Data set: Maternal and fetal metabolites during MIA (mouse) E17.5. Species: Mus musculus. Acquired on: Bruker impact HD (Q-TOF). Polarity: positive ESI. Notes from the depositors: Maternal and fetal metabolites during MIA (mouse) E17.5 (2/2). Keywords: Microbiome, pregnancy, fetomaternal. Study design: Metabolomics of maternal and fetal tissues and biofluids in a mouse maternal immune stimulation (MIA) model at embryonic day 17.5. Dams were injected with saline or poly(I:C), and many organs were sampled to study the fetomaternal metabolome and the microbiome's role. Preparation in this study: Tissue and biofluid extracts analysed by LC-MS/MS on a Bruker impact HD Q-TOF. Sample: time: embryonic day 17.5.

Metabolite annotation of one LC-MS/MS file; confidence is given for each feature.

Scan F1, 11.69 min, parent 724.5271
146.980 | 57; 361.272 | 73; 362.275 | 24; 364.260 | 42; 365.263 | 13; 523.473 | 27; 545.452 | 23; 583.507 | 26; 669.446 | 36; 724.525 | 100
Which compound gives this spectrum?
Ion formula C41H75NO7P+; adduct and structure open. Confidence 0.99.
Peak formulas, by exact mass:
  m/z 361.272 C23H37O3+
  m/z 523.473 C36H61NO+•
  m/z 545.452 C35H61O4+ (C6H14NO3P lost)
  m/z 583.507 C39H67O3+ (C2H8NO4P lost)
  m/z 724.525 C41H75NO7P+ (precursor)

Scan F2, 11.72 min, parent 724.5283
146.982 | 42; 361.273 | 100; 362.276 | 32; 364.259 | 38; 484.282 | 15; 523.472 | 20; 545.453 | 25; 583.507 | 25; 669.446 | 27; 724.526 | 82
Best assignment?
Ion formula C41H75NO7P+; adduct and structure open. Likely class: Glycerophospholipids. Confidence 0.99.
Peak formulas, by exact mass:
  m/z 361.273 C23H37O3+
  m/z 364.259 C18H39NO4P+
  m/z 484.282 C25H43NO6P+
  m/z 545.453 C35H61O4+ (C6H14NO3P lost)
  m/z 583.507 C39H67O3+ (C2H8NO4P lost)
  m/z 724.526 C41H75NO7P+ (precursor)

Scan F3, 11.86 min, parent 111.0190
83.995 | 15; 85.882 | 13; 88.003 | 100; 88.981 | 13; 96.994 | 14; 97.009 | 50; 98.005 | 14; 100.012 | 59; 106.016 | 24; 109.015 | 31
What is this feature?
Not annotated.

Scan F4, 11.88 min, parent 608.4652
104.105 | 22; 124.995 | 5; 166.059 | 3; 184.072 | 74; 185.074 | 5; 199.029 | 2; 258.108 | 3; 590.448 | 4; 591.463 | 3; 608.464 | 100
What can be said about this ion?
Lipid: LPC 24:0 (C32H66NO7P, [M+H]+).
Peak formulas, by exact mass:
  m/z 184.072 C5H15NO4P+
  m/z 258.108 C8H21NO6P+
  m/z 590.448 C32H65NO6P+ (H2O lost)
  m/z 608.464 C32H67NO7P+ (precursor)

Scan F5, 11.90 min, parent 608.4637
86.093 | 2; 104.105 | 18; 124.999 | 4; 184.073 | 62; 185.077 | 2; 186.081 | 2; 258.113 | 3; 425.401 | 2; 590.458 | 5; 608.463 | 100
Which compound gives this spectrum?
[M+H]+ of LPC 24:0, C32H66NO7P (rule-based lipid annotation). Branching and the place of the chain on the backbone are not determined.
Peak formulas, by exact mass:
  m/z 104.105 C5H14NO+
  m/z 124.999 C2H6O4P+
  m/z 184.073 C5H15NO4P+
  m/z 608.463 C32H67NO7P+ (precursor)

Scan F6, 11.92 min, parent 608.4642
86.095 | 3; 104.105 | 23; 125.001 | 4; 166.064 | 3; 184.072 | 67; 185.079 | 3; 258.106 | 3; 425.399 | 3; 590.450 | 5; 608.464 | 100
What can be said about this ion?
lysophosphatidylcholine; LPC 24:0; C32H66NO7P; [M+H]+. Branching and the place of the chain on the backbone are not determined.
Peak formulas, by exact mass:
  m/z 184.072 C5H15NO4P+
  m/z 185.079 C9H13O4+
  m/z 590.450 C32H65NO6P+ (H2O lost)
  m/z 608.464 C32H67NO7P+ (precursor)

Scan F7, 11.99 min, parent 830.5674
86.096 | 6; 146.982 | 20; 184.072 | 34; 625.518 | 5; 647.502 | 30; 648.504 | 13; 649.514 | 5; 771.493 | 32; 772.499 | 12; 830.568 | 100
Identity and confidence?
Ion formula C46H82NNaO8P+; adduct and structure open. Likely class: Glycerophospholipids. Confidence 0.94.
Peak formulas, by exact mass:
  m/z 86.096 C5H12N+
  m/z 146.982 C2H5NaO4P+
  m/z 647.502 C43H67O4+ (C3H15NNaO4P lost)
  m/z 771.493 C43H73NaO8P+ (C3H9N lost)
  m/z 830.568 C46H82NNaO8P+ (precursor)

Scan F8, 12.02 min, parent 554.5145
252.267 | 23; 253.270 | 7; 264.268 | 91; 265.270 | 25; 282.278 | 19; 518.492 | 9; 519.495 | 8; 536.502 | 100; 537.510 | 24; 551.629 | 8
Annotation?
Ion C34H68NO4+, likely [M+H]+ of C34H67NO4; structure open. Confidence 0.97.
Peak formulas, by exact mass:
  m/z 252.267 C17H34N+
  m/z 264.268 C18H34N+
  m/z 282.278 C18H36NO+
  m/z 518.492 C34H64NO2+ (2 H2O lost)
  m/z 536.502 C34H66NO3+ (H2O lost)

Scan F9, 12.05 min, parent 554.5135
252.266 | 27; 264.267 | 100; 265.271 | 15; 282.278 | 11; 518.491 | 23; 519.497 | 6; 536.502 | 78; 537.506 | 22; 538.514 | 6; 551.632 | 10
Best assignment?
Ion C34H68NO4+, likely [M+H]+ of C34H67NO4; structure open. Likely class: Organooxygen compounds. Confidence 0.98.
Peak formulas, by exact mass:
  m/z 252.266 C17H34N+
  m/z 264.267 C18H34N+
  m/z 282.278 C18H36NO+
  m/z 518.491 C34H64NO2+ (2 H2O lost)
  m/z 536.502 C34H66NO3+ (H2O lost)

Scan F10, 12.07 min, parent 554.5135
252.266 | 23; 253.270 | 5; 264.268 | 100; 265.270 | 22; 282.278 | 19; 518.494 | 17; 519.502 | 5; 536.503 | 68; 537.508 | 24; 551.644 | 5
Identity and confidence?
Ion C34H68NO4+, likely [M+H]+ of C34H67NO4; structure open. Likely class: Organooxygen compounds. Confidence 0.98.
Peak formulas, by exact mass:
  m/z 252.266 C17H34N+
  m/z 264.268 C18H34N+
  m/z 282.278 C18H36NO+
  m/z 536.503 C34H66NO3+ (H2O lost)

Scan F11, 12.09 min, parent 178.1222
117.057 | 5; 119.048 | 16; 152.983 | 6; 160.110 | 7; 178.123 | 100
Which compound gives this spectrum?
Ion C11H16NO+, likely [M+H]+ of C11H15NO; structure open. Confidence 0.92.
Peak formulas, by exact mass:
  m/z 117.057 C8H7N+•
  m/z 119.048 C8H7O+ (C3H9N lost)
  m/z 178.123 C11H16NO+ (precursor)

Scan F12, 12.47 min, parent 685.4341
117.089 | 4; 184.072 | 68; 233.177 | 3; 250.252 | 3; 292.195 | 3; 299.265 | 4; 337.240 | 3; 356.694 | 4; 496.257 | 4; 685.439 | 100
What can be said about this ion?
Unknown.

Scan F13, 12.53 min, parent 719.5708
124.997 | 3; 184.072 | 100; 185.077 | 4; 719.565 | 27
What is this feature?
Ion C39H80N2O7P+, likely [M+H]+ of C39H79N2O7P; structure open. Confidence 0.91.
Peak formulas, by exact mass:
  m/z 184.072 C5H15NO4P+
  m/z 719.565 C39H80N2O7P+ (precursor)

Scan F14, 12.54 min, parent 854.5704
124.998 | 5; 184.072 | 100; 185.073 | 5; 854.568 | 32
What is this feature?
Lipid: PC 42:10 (C50H80NO8P, [M+H]+). Sum composition; the individual chains are not resolved.
Peak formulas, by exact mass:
  m/z 124.998 C2H6O4P+
  m/z 184.072 C5H15NO4P+
  m/z 854.568 C50H81NO8P+ (precursor)

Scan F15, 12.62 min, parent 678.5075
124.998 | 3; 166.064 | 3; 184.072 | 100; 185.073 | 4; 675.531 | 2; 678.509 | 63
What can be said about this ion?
Fragments are those of a phosphatidylcholine. Mass fits PC 28:0, C36H72NO8P, as [M+H]+.
Peak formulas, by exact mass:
  m/z 184.072 C5H15NO4P+
  m/z 678.509 C36H73NO8P+ (precursor)

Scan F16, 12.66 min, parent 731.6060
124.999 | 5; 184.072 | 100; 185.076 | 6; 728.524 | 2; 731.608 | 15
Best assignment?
Fragments are those of a sphingomyelin. Mass fits SM 36:1;O2, C41H83N2O6P, as [M+H]+.
Peak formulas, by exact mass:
  m/z 124.999 C2H6O4P+
  m/z 184.072 C5H15NO4P+
  m/z 731.608 C41H84N2O6P+ (precursor)

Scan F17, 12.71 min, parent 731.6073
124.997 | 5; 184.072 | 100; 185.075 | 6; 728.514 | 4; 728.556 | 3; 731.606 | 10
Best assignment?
sphingomyelin; SM 36:1;O2; C41H83N2O6P; [M+H]+.
Peak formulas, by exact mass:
  m/z 124.997 C4HN2O3+
  m/z 184.072 C5H15NO4P+
  m/z 731.606 C41H84N2O6P+ (precursor)

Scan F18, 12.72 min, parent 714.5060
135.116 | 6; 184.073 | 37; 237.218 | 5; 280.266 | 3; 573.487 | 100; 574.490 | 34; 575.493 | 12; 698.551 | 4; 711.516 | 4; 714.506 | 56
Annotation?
Ion formula C39H73NO8P+; adduct and structure open. Likely class: Glycerophospholipids. Confidence 1.00.
Peak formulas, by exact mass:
  m/z 135.116 C10H15+
  m/z 184.073 C5H15NO4P+
  m/z 237.218 C16H29O+
  m/z 573.487 C37H65O4+ (C2H8NO4P lost)
  m/z 714.506 C39H73NO8P+ (precursor)

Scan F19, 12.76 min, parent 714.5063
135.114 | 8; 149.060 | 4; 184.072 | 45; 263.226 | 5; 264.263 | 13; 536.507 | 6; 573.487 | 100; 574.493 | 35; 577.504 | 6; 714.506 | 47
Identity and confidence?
Ion formula C39H73NO8P+; adduct and structure open. Likely class: Glycerophospholipids. Confidence 1.00.
Peak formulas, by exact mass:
  m/z 184.072 C5H15NO4P+
  m/z 573.487 C37H65O4+ (C2H8NO4P lost)
  m/z 714.506 C39H73NO8P+ (precursor)

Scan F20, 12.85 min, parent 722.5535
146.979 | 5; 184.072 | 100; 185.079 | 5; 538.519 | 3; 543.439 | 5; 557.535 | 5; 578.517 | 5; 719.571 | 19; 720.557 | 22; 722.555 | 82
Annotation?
Not annotated.

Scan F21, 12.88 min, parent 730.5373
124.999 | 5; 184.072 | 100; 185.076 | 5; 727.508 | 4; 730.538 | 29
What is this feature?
Lipid: PC 32:2 (C40H76NO8P, [M+H]+).
Peak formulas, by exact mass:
  m/z 124.999 C2H6O4P+
  m/z 184.072 C5H15NO4P+

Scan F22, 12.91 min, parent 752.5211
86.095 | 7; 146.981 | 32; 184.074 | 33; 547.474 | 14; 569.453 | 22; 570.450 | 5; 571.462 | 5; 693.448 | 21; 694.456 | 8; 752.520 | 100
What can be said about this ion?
Ion formula C40H76NNaO8P+; adduct and structure open. Likely class: Glycerophospholipids. Another ion of the same compound would help confirm this. Confidence 0.91.
Peak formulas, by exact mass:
  m/z 86.095 C5H12N+
  m/z 146.981 C2H5NaO4P+
  m/z 184.074 C12H10NO+
  m/z 547.474 C38H61NO+•
  m/z 752.520 C40H76NNaO8P+ (precursor)

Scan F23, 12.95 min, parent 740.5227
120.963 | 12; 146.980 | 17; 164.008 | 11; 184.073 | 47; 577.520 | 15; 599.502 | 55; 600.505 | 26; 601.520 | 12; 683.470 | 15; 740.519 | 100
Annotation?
Ion formula C39H76NNaO8P+; adduct and structure open. Likely class: Glycerophospholipids. Another ion of the same compound would help confirm this. Confidence 0.97.
Peak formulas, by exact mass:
  m/z 146.980 C2H5NaO4P+
  m/z 164.008 C2H8NNaO4P+
  m/z 740.519 C39H76NNaO8P+ (precursor)

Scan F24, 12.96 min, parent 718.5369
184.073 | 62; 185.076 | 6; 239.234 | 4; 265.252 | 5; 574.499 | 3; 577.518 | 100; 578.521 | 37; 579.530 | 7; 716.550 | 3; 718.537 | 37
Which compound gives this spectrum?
Ion formula C39H77NO8P+; adduct and structure open. Likely class: Glycerophospholipids. Confidence 1.00.
Peak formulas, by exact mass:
  m/z 184.073 C5H15NO4P+
  m/z 239.234 C16H31O+
  m/z 265.252 C18H33O+
  m/z 577.518 C37H69O4+ (C2H8NO4P lost)
  m/z 579.530 C37H71O4+ (C2H6NO4P lost)
  m/z 718.537 C39H77NO8P+ (precursor)

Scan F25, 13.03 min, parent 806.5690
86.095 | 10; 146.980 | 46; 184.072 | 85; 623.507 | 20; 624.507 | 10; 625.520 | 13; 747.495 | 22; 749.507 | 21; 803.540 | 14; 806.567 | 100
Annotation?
Ion C46H81NO8P+, likely [M+H]+ of C46H80NO8P; structure open. Likely class: Glycerophospholipids. Confidence 0.91.
Peak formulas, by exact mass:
  m/z 184.072 C5H15NO4P+
  m/z 625.520 C44H67NO+•
  m/z 747.495 C43H72O8P+ (C3H9N lost)
  m/z 749.507 C43H74O8P+ (C3H7N lost)
  m/z 806.567 C46H81NO8P+ (precursor)

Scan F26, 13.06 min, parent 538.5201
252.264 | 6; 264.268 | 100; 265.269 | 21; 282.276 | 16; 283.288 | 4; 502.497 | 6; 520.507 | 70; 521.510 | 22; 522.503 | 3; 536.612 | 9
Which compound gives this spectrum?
Head-group and chain ions give ceramide: Cer 18:1;O2/16:0, C34H67NO3, [M+H]+. Double-bond positions are not determined.
Peak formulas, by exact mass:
  m/z 264.268 C18H34N+
  m/z 282.276 C18H36NO+
  m/z 502.497 C34H64NO+ (2 H2O lost)
  m/z 520.507 C34H66NO2+ (H2O lost)

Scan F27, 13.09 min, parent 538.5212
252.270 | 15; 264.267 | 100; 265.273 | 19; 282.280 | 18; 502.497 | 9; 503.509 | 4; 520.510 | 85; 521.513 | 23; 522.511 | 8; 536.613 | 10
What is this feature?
Level 3: Cer 18:1;O2/16:0 | C34H67NO3 | [M+H]+. Double-bond positions are not determined.
Peak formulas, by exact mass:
  m/z 264.267 C18H34N+
  m/z 502.497 C34H64NO+ (2 H2O lost)

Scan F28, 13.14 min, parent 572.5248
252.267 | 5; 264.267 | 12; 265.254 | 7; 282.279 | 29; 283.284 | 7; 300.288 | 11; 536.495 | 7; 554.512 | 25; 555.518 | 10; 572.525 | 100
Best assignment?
Ion C34H70NO5+, likely [M+H]+ of C34H69NO5; structure open. Confidence 0.97.
Peak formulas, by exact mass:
  m/z 252.267 C17H34N+
  m/z 264.267 C18H34N+
  m/z 282.279 C18H36NO+
  m/z 300.288 C18H38NO2+
  m/z 554.512 C34H68NO4+ (H2O lost)
  m/z 572.525 C34H70NO5+ (precursor)

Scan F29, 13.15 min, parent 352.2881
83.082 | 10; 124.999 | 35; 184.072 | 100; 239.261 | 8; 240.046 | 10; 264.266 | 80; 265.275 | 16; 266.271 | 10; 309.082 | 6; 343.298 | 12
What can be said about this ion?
No annotation.

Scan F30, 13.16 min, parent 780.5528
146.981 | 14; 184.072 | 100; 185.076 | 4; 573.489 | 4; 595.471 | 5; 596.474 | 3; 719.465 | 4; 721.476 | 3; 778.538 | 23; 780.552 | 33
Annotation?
Ion C44H79NO8P+, likely [M+H]+ of C44H78NO8P; structure open. Likely class: Glycerophospholipids. Confidence 0.96.
Peak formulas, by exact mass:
  m/z 184.072 C5H15NO4P+
  m/z 780.552 C44H79NO8P+ (precursor)
